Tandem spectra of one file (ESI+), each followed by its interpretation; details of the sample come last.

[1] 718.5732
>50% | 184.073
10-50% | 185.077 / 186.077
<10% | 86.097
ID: Level 3: PC O-32:1 | C40H80NO7P | [M+H]+. RT 22.9 min.
Peak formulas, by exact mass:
- 86.097 = C5H12N+
- 184.073 = C5H15NO4P+

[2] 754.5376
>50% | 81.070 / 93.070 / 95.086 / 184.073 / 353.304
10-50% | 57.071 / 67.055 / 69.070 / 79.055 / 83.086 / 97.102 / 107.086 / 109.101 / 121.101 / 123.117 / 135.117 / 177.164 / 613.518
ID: The ion is C42H77NO8P+. Likely class: Glycerophospholipids. Confidence 0.98. RT 23.3 min.
Peak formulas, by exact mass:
- 57.071 = C4H9+
- 67.055 = C5H7+
- 69.070 = C5H9+
- 79.055 = C6H7+
- 81.070 = C6H9+
- 83.086 = C6H11+
- 93.070 = C7H9+
- 95.086 = C7H11+
- 97.102 = C7H13+
- 107.086 = C8H11+
- 109.101 = C8H13+
- 121.101 = C9H13+
- 123.117 = C9H15+
- 135.117 = C10H15+
- 177.164 = C13H21+
- 184.073 = C5H15NO4P+
- 613.518 = C40H69O4+

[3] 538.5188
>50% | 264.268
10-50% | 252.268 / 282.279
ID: Head-group and chain ions give ceramide: Cer 18:1;O2/16:0, C34H67NO3, [M+H]+. Double-bond positions are not determined. RT 23.4 min.
Peak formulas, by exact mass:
- 252.268 = C17H34N+
- 282.279 = C18H36NO+

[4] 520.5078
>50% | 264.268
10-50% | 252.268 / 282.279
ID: Cer 18:1;O2/16:0, C34H67NO3, [M+H-H2O]+; ceramide by its class-specific fragments. Double-bond positions are not determined. RT 23.4 min.
Peak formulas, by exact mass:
- 252.268 = C17H34N+

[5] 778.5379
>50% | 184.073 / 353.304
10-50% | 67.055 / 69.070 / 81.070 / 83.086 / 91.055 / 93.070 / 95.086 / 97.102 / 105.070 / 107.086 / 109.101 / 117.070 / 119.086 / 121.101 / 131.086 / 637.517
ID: The ion is C44H77NO8P+. Likely class: Glycerophospholipids. Confidence 0.98. RT 23.0 min.
Peak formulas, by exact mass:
- 67.055 = C5H7+
- 69.070 = C5H9+
- 81.070 = C6H9+
- 83.086 = C6H11+
- 91.055 = C7H7+
- 93.070 = C7H9+
- 95.086 = C7H11+
- 97.102 = C7H13+
- 105.070 = C8H9+
- 107.086 = C8H11+
- 109.101 = C8H13+
- 117.070 = C9H9+
- 119.086 = C9H11+
- 121.101 = C9H13+
- 131.086 = C10H11+
- 184.073 = C5H15NO4P+

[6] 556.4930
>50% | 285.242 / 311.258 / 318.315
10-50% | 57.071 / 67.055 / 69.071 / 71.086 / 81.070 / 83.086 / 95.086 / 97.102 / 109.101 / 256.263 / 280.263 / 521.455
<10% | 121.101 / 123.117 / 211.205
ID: Lipid: DG 14:0_16:1 (C33H62O5, [M+NH4]+). Double-bond positions are not determined. RT 23.4 min.
Peak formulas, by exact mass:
- 57.071 = C4H9+
- 67.055 = C5H7+
- 69.071 = C5H9+
- 71.086 = C5H11+
- 81.070 = C6H9+
- 83.086 = C6H11+
- 95.086 = C7H11+
- 97.102 = C7H13+
- 109.101 = C8H13+
- 121.101 = C9H13+
- 123.117 = C9H15+
- 211.205 = C14H27O+
- 256.263 = C16H34NO+
- 285.242 = C17H33O3+

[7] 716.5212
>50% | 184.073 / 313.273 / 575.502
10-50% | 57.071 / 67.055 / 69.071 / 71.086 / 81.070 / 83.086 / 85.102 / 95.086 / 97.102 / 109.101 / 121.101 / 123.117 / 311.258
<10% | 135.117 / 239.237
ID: The ion is C39H75NO8P+. Confidence 1.00. RT 23.1 min.
Peak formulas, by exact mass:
- 57.071 = C4H9+
- 67.055 = C5H7+
- 69.071 = C5H9+
- 71.086 = C5H11+
- 81.070 = C6H9+
- 83.086 = C6H11+
- 85.102 = C6H13+
- 95.086 = C7H11+
- 97.102 = C7H13+
- 109.101 = C8H13+
- 121.101 = C9H13+
- 123.117 = C9H15+
- 135.117 = C10H15+
- 184.073 = C5H15NO4P+
- 239.237 = C16H31O+

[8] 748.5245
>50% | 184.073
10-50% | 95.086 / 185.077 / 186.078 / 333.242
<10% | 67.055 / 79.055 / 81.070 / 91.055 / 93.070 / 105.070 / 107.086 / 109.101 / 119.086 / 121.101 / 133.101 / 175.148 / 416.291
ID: Tentative composition C43H75NO7P+. Confidence 0.68. RT 23.0 min.
Peak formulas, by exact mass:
- 67.055 = C5H7+
- 79.055 = C6H7+
- 81.070 = C6H9+
- 91.055 = C7H7+
- 93.070 = C7H9+
- 95.086 = C7H11+
- 105.070 = C8H9+
- 107.086 = C8H11+
- 109.101 = C8H13+
- 119.086 = C9H11+
- 121.101 = C9H13+
- 133.101 = C10H13+
- 175.148 = C13H19+
- 184.073 = C5H15NO4P+

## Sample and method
Study organism: Bathymodiolus antarcticus|1684310
Instrument: Q Exactive
Preparation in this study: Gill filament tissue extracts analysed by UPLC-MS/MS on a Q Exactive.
Sample: material: gill filament
Dataset: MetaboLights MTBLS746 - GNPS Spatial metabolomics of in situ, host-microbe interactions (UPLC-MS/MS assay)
